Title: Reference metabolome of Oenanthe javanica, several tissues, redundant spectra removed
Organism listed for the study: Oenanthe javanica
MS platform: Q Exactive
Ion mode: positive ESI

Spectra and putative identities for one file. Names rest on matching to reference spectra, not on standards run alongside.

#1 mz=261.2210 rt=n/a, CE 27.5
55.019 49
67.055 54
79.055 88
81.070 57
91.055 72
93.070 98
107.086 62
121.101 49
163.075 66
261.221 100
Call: Composition C18H29O+; not identified further. Estimated probability 1.00.
Peaks:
- 55.019 C3H3O+
- 67.055 C5H7+
- 79.055 C6H7+
- 81.070 C6H9+
- 91.055 C7H7+
- 93.070 C7H9+
- 107.086 C8H11+
- 121.101 C9H13+
- 261.221 C18H29O+ precursor

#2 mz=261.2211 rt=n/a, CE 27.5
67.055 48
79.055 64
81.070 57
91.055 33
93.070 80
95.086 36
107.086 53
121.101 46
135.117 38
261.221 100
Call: Composition C18H29O+; not identified further. Estimated probability 1.00.
Peaks:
- 67.055 C5H7+
- 79.055 C6H7+
- 81.070 C6H9+
- 91.055 C7H7+
- 93.070 C7H9+
- 95.086 C7H11+
- 107.086 C8H11+
- 121.101 C9H13+
- 135.117 C10H15+
- 261.221 C18H29O+ precursor

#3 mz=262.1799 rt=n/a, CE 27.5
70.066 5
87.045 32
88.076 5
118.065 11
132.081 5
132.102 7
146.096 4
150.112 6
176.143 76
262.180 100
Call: Composition C16H24NO2+; not identified further. Estimated probability 0.99.
Peaks:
- 70.066 C4H8N+
- 87.045 C4H7O2+
- 88.076 C4H10NO+
- 118.065 C8H8N+
- 132.081 C9H10N+
- 132.102 C6H14NO2+
- 146.096 C10H12N+
- 176.143 C12H18N+ (loss of C4H6O2)
- 262.180 C16H24NO2+ precursor

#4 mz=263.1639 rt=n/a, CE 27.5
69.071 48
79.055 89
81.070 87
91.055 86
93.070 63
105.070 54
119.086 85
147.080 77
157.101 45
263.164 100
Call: Composition C16H23O3+; not identified further. Estimated probability 1.00.
Peaks:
- 69.071 C5H9+
- 79.055 C6H7+
- 81.070 C6H9+
- 91.055 C7H7+
- 93.070 C7H9+
- 105.070 C8H9+
- 119.086 C9H11+
- 147.080 C10H11O+
- 157.101 C12H13+
- 263.164 C16H23O3+ precursor

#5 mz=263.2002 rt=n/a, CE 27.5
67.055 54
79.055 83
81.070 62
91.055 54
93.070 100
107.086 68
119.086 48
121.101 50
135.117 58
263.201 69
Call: Composition C17H27O2+; not identified further. Estimated probability 1.00.
Peaks:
- 67.055 C5H7+
- 79.055 C6H7+
- 81.070 C6H9+
- 91.055 C7H7+
- 93.070 C7H9+
- 107.086 C8H11+
- 119.086 C9H11+
- 121.101 C9H13+
- 135.117 C10H15+
- 263.201 C17H27O2+ precursor

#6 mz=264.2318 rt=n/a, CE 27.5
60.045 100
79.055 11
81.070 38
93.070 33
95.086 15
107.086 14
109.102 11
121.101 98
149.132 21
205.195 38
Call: Composition C17H30NO+; not identified further. Estimated probability 1.00.
Chance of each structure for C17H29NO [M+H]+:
- 0.16 CC(=O)NC1(C)CCC(C(C)=CC=CC(C)C)CC1
- 0.06 CC(=O)NC(C)(CCC=C(C)C)C1CC=C(C)CC1 (in silico)
- 0.04 CC(=O)NC12CCCC(C)(CCC3C1CC3(C)C)C2
- 0.74 none of these
Peaks:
- 60.045 C2H6NO+
- 79.055 C6H7+
- 81.070 C6H9+
- 93.070 C7H9+
- 95.086 C7H11+
- 107.086 C8H11+
- 109.102 C8H13+
- 121.101 C9H13+
- 149.132 C11H17+
- 205.195 C15H25+ (loss of C2H5NO)

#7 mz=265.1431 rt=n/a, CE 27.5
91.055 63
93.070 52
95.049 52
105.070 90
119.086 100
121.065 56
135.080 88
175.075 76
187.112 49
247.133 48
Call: Composition C15H21O4+; not identified further. Estimated probability 1.00.
Peaks:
- 91.055 C7H7+
- 93.070 C7H9+
- 95.049 C6H7O+
- 105.070 C8H9+
- 119.086 C9H11+
- 121.065 C8H9O+
- 135.080 C9H11O+
- 175.075 C11H11O2+ (loss of C4H10O2)
- 187.112 C13H15O+ (loss of C2H6O3)
- 247.133 C15H19O3+ (loss of H2O)

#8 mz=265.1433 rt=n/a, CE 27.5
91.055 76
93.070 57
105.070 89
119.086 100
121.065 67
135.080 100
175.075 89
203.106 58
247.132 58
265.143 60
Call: Composition C15H21O4+; not identified further. Estimated probability 1.00.
Peaks:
- 91.055 C7H7+
- 93.070 C7H9+
- 105.070 C8H9+
- 119.086 C9H11+
- 121.065 C8H9O+
- 135.080 C9H11O+
- 175.075 C11H11O2+ (loss of C4H10O2)
- 203.106 C13H15O2+ (loss of C2H6O2)
- 265.143 C15H21O4+ precursor

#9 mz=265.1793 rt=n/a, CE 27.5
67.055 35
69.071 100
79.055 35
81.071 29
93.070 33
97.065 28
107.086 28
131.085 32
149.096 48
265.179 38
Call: Composition C16H25O3+; not identified further. Estimated probability 0.99.
Peaks:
- 67.055 C5H7+
- 69.071 C5H9+
- 79.055 C6H7+
- 81.071 C6H9+
- 93.070 C7H9+
- 97.065 C6H9O+
- 107.086 C8H11+
- 131.085 C10H11+
- 149.096 C10H13O+
- 265.179 C16H25O3+ precursor

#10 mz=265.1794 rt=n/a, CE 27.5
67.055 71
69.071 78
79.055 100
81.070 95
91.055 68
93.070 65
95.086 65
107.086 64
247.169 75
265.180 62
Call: Composition C16H25O3+; not identified further. Estimated probability 1.00.
Peaks:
- 67.055 C5H7+
- 69.071 C5H9+
- 79.055 C6H7+
- 81.070 C6H9+
- 91.055 C7H7+
- 93.070 C7H9+
- 95.086 C7H11+
- 107.086 C8H11+
- 247.169 C16H23O2+ (loss of H2O)
- 265.180 C16H25O3+ precursor

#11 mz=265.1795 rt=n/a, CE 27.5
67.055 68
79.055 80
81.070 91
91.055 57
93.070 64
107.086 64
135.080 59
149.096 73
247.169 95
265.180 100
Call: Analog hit: FA 18:2;O3 | [M+H-2H2O]+ | delta -28.0313 | -C2H4. Ion formula C16H25O3+. The formula is firmer than the structure.
Peaks:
- 67.055 C5H7+
- 79.055 C6H7+
- 81.070 C6H9+
- 91.055 C7H7+
- 93.070 C7H9+
- 107.086 C8H11+
- 135.080 C9H11O+
- 149.096 C10H13O+
- 247.169 C16H23O2+ (loss of H2O)
- 265.180 C16H25O3+ precursor

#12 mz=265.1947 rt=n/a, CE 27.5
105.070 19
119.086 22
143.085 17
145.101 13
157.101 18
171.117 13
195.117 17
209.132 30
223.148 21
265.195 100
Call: Composition C20H25+; not identified further. Estimated probability 1.00.
Peaks:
- 105.070 C8H9+
- 119.086 C9H11+
- 143.085 C11H11+
- 145.101 C11H13+
- 157.101 C12H13+
- 171.117 C13H15+ (loss of C7H10)
- 195.117 C15H15+ (loss of C5H10)
- 209.132 C16H17+ (loss of C4H8)
- 223.148 C17H19+ (loss of C3H6)
- 265.195 C20H25+ precursor

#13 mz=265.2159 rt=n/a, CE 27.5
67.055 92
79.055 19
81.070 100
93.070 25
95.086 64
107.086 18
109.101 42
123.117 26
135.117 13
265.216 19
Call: Composition C17H29O2+; not identified further. Estimated probability 1.00.
Peaks:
- 67.055 C5H7+
- 79.055 C6H7+
- 81.070 C6H9+
- 93.070 C7H9+
- 95.086 C7H11+
- 107.086 C8H11+
- 109.101 C8H13+
- 123.117 C9H15+
- 135.117 C10H15+
- 265.216 C17H29O2+ precursor

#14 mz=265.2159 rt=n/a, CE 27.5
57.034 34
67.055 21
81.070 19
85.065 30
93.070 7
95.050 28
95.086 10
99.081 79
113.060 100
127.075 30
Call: Composition C17H29O2+; not identified further. Estimated probability 0.96.
Peaks:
- 57.034 C3H5O+
- 67.055 C5H7+
- 81.070 C6H9+
- 85.065 C5H9O+
- 93.070 C7H9+
- 95.050 C6H7O+
- 95.086 C7H11+
- 99.081 C6H11O+
- 113.060 C6H9O2+
- 127.075 C7H11O2+

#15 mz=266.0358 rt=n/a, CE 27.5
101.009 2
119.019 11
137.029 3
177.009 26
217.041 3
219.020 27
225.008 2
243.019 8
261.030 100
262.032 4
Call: Unknown.

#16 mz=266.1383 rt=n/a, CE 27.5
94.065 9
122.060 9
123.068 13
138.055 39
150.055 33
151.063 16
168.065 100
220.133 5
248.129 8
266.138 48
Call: Composition C14H20NO4+; not identified further. Estimated probability 1.00.
Peaks:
- 94.065 C6H8N+
- 122.060 C7H8NO+
- 123.068 C7H9NO+•
- 138.055 C7H8NO2+
- 150.055 C8H8NO2+
- 151.063 C8H9NO2+•
- 168.065 C8H10NO3+ (loss of C6H10O)
- 220.133 C13H18NO2+ (loss of CH2O2)
- 248.129 C14H18NO3+ (loss of H2O)
- 266.138 C14H20NO4+ precursor

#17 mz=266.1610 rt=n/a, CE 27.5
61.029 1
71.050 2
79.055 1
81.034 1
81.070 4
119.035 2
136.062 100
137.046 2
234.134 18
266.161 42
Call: Likely formula C12H19N5O2 ([M+H]+, ion C12H20N5O2+). Estimated probability 0.99.
Peaks:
- 136.062 C5H6N5+
- 234.134 C11H16N5O+ (loss of CH4O)
- 266.161 C12H20N5O2+ precursor

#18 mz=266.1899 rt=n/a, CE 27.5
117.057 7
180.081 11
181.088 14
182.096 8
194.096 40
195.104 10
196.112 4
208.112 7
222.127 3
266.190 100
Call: Composition C19H24N+; not identified further. Estimated probability 0.99.
Peaks:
- 117.057 C8H7N+•
- 180.081 C13H10N+ (loss of C6H14)
- 181.088 C13H11N+•
- 182.096 C13H12N+ (loss of C6H12)
- 194.096 C14H12N+ (loss of C5H12)
- 195.104 C14H13N+•
- 196.112 C14H14N+ (loss of C5H10)
- 208.112 C15H14N+ (loss of C4H10)
- 222.127 C16H16N+ (loss of C3H8)
- 266.190 C19H24N+ precursor

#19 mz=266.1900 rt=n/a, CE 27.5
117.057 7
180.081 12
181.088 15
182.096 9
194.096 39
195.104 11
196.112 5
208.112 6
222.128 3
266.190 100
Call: Composition C19H24N+; not identified further. Estimated probability 0.99.
Peaks:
- 117.057 C8H7N+•
- 180.081 C13H10N+ (loss of C6H14)
- 181.088 C13H11N+•
- 182.096 C13H12N+ (loss of C6H12)
- 194.096 C14H12N+ (loss of C5H12)
- 195.104 C14H13N+•
- 196.112 C14H14N+ (loss of C5H10)
- 208.112 C15H14N+ (loss of C4H10)
- 222.128 C16H16N+ (loss of C3H8)
- 266.190 C19H24N+ precursor

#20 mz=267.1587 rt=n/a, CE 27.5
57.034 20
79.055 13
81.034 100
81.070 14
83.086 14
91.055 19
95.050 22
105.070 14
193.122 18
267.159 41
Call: Composition C15H23O4+; not identified further. Estimated probability 0.99.
Peaks:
- 57.034 C3H5O+
- 79.055 C6H7+
- 81.034 C5H5O+
- 81.070 C6H9+
- 83.086 C6H11+
- 91.055 C7H7+
- 95.050 C6H7O+
- 105.070 C8H9+
- 193.122 C12H17O2+ (loss of C3H6O2)
- 267.159 C15H23O4+ precursor

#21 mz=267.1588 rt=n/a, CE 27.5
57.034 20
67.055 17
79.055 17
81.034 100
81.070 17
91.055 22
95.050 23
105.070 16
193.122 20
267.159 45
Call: Composition C15H23O4+; not identified further. Estimated probability 0.99.
Peaks:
- 57.034 C3H5O+
- 67.055 C5H7+
- 79.055 C6H7+
- 81.034 C5H5O+
- 81.070 C6H9+
- 91.055 C7H7+
- 95.050 C6H7O+
- 105.070 C8H9+
- 193.122 C12H17O2+ (loss of C3H6O2)
- 267.159 C15H23O4+ precursor

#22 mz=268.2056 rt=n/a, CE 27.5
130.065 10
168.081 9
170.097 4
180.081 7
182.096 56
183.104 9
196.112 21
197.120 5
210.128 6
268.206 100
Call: Likely formula C19H25N ([M+H]+, ion C19H26N+). Estimated probability 0.86.
Peaks:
- 130.065 C9H8N+
- 168.081 C12H10N+
- 170.097 C12H12N+ (loss of C7H14)
- 182.096 C13H12N+ (loss of C6H14)
- 183.104 C13H13N+•
- 196.112 C14H14N+ (loss of C5H12)
- 210.128 C15H16N+ (loss of C4H10)
- 268.206 C19H26N+ precursor

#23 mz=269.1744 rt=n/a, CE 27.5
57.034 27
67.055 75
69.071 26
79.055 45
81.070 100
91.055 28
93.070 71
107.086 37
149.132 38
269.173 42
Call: Composition C15H25O4+; not identified further. Estimated probability 1.00.
Peaks:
- 57.034 C3H5O+
- 67.055 C5H7+
- 69.071 C5H9+
- 79.055 C6H7+
- 81.070 C6H9+
- 91.055 C7H7+
- 93.070 C7H9+
- 107.086 C8H11+
- 149.132 C11H17+
- 269.173 C15H25O4+ precursor

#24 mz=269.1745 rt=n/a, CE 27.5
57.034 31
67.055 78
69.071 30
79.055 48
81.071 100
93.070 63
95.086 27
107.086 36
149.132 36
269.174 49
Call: Composition C15H25O4+; not identified further. Estimated probability 1.00.
Peaks:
- 57.034 C3H5O+
- 67.055 C5H7+
- 69.071 C5H9+
- 79.055 C6H7+
- 81.071 C6H9+
- 93.070 C7H9+
- 95.086 C7H11+
- 107.086 C8H11+
- 149.132 C11H17+
- 269.174 C15H25O4+ precursor

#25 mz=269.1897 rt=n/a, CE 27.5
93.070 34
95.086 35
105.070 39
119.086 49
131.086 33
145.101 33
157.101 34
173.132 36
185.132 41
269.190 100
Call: Composition C19H25O+; not identified further. Estimated probability 1.00.
Peaks:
- 93.070 C7H9+
- 95.086 C7H11+
- 105.070 C8H9+
- 119.086 C9H11+
- 131.086 C10H11+
- 145.101 C11H13+
- 157.101 C12H13+
- 173.132 C13H17+ (loss of C6H8O)
- 185.132 C14H17+ (loss of C5H8O)
- 269.190 C19H25O+ precursor

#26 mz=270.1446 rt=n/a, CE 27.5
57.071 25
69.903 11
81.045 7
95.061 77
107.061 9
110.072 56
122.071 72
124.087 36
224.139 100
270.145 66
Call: Likely formula C12H19N3O4 ([M+H]+, ion C12H20N3O4+). Class: Carboxylic acids and derivatives. Estimated probability 0.99.
Chance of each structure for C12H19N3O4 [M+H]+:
- 0.24 CCCCOCC(=O)NC(Cc1cnc[nH]1)C(=O)O (in silico)
- 0.76 none of these
Peaks:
- 57.071 C4H9+
- 81.045 C4H5N2+
- 95.061 C5H7N2+
- 107.061 C6H7N2+
- 110.072 C5H8N3+
- 122.071 C6H8N3+
- 124.087 C6H10N3+
- 224.139 C11H18N3O2+ (loss of CH2O2)
- 270.145 C12H20N3O4+ precursor

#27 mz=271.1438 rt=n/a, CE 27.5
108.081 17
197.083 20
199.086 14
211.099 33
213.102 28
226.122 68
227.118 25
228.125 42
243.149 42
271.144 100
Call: Likely formula C16H18N2O2 ([M+H]+, ion C16H19N2O2+). Estimated probability 0.88.
Peaks:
- 108.081 C7H10N+
- 197.083 C13H11NO+•
- 199.086 C12H11N2O+ (loss of C4H8O)
- 211.099 C14H13NO+•
- 213.102 C13H13N2O+ (loss of C3H6O)
- 226.122 C15H16NO+ (loss of CH3NO)
- 227.118 C14H15N2O+ (loss of C2H4O)
- 228.125 C14H16N2O+•
- 243.149 C15H19N2O+ (loss of CO)
- 271.144 C16H19N2O2+ precursor

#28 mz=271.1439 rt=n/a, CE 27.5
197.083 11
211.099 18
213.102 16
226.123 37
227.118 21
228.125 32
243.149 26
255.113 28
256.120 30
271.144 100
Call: Likely formula C16H18N2O2 ([M+H]+, ion C16H19N2O2+). Estimated probability 0.96.
Peaks:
- 197.083 C13H11NO+•
- 211.099 C14H13NO+•
- 213.102 C13H13N2O+ (loss of C3H6O)
- 226.123 C15H16NO+ (loss of CH3NO)
- 227.118 C14H15N2O+ (loss of C2H4O)
- 228.125 C14H16N2O+•
- 243.149 C15H19N2O+ (loss of CO)
- 255.113 C15H15N2O2+ (loss of CH4)
- 256.120 C15H16N2O2+•
- 271.144 C16H19N2O2+ precursor

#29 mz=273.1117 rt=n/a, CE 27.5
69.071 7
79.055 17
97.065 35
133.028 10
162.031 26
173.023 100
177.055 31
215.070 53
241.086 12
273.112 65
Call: Composition C16H17O4+; not identified further. Estimated probability 0.98.
Peaks:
- 69.071 C5H9+
- 79.055 C6H7+
- 97.065 C6H9O+
- 133.028 C8H5O2+
- 162.031 C9H6O3+•
- 177.055 C10H9O3+ (loss of C6H8O)
- 215.070 C13H11O3+ (loss of C3H6O)
- 241.086 C15H13O3+ (loss of CH4O)
- 273.112 C16H17O4+ precursor

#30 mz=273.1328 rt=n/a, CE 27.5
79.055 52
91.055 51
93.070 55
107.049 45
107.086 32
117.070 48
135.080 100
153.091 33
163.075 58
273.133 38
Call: Composition C13H21O6+; not identified further. Estimated probability 1.00.
Peaks:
- 79.055 C6H7+
- 91.055 C7H7+
- 93.070 C7H9+
- 107.049 C7H7O+
- 107.086 C8H11+
- 117.070 C9H9+
- 135.080 C9H11O+
- 153.091 C9H13O2+
- 163.075 C10H11O2+
- 273.133 C13H21O6+ precursor

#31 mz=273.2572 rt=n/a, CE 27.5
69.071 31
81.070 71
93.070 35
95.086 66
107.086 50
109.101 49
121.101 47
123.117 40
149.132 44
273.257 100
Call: Composition C20H33+; not identified further. Estimated probability 1.00.
Peaks:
- 69.071 C5H9+
- 81.070 C6H9+
- 93.070 C7H9+
- 95.086 C7H11+
- 107.086 C8H11+
- 109.101 C8H13+
- 121.101 C9H13+
- 123.117 C9H15+
- 149.132 C11H17+
- 273.257 C20H33+ precursor

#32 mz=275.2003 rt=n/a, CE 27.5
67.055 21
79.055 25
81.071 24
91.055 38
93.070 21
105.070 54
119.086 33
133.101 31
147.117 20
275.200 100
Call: Composition C18H27O2+; not identified further. Estimated probability 1.00.
Peaks:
- 67.055 C5H7+
- 79.055 C6H7+
- 81.071 C6H9+
- 91.055 C7H7+
- 93.070 C7H9+
- 105.070 C8H9+
- 119.086 C9H11+
- 133.101 C10H13+
- 147.117 C11H15+
- 275.200 C18H27O2+ precursor

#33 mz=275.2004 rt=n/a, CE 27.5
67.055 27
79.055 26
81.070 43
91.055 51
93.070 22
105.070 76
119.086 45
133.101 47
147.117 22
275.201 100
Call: Composition C18H27O2+; not identified further. Estimated probability 1.00.
Peaks:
- 67.055 C5H7+
- 79.055 C6H7+
- 81.070 C6H9+
- 91.055 C7H7+
- 93.070 C7H9+
- 105.070 C8H9+
- 119.086 C9H11+
- 133.101 C10H13+
- 147.117 C11H15+
- 275.201 C18H27O2+ precursor

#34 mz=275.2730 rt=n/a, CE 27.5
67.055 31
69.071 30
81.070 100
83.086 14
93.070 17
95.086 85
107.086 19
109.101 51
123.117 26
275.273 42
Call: Composition C20H35+; not identified further. Estimated probability 1.00.
Chance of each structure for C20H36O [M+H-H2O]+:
- 0.06 icosa-9,11,14-trien-8-ol, CCCCCC=CCC=CC=CC(O)CCCCCCC
- 0.04 6R,7S-Epoxy-3Z,9Z-eicosadiene, CCC=CCC1OC1CC=CCCCCCCCCCC
- 0.90 none of these
Peaks:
- 67.055 C5H7+
- 69.071 C5H9+
- 81.070 C6H9+
- 83.086 C6H11+
- 93.070 C7H9+
- 95.086 C7H11+
- 107.086 C8H11+
- 109.101 C8H13+
- 123.117 C9H15+
- 275.273 C20H35+ precursor

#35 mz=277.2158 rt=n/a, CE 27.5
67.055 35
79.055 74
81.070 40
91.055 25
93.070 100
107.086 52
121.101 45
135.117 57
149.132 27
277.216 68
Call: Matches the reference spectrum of FA 18:3;O: C18H30O3, ion [M+H-H2O]+.
Peaks:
- 67.055 C5H7+
- 79.055 C6H7+
- 81.070 C6H9+
- 91.055 C7H7+
- 93.070 C7H9+
- 107.086 C8H11+
- 121.101 C9H13+
- 135.117 C10H15+
- 149.132 C11H17+
- 277.216 C18H29O2+ precursor

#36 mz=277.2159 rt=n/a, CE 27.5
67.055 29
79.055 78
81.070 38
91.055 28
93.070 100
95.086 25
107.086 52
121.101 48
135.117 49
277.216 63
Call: Composition C18H29O2+; not identified further. Estimated probability 1.00.
Peaks:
- 67.055 C5H7+
- 79.055 C6H7+
- 81.070 C6H9+
- 91.055 C7H7+
- 93.070 C7H9+
- 95.086 C7H11+
- 107.086 C8H11+
- 121.101 C9H13+
- 135.117 C10H15+
- 277.216 C18H29O2+ precursor

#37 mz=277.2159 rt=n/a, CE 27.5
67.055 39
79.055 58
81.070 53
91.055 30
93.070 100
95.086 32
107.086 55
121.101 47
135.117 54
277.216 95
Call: Composition C18H29O2+; not identified further. Estimated probability 1.00.
Peaks:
- 67.055 C5H7+
- 79.055 C6H7+
- 81.070 C6H9+
- 91.055 C7H7+
- 93.070 C7H9+
- 95.086 C7H11+
- 107.086 C8H11+
- 121.101 C9H13+
- 135.117 C10H15+
- 277.216 C18H29O2+ precursor

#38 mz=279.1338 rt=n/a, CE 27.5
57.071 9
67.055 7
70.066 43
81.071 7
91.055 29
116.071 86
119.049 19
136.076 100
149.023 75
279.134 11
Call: Level 3: C14H18N2O4 | [M+H]+ | tyrosyl-proline or isomer | NC(Cc1ccc(O)cc1)C(=O)N1CCCC1C(=O)O.
Peaks:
- 70.066 C4H8N+
- 91.055 C7H7+
- 116.071 C5H10NO2+
- 119.049 C8H7O+
- 136.076 C8H10NO+
- 149.023 C8H5O3+
- 279.134 C14H19N2O4+ precursor
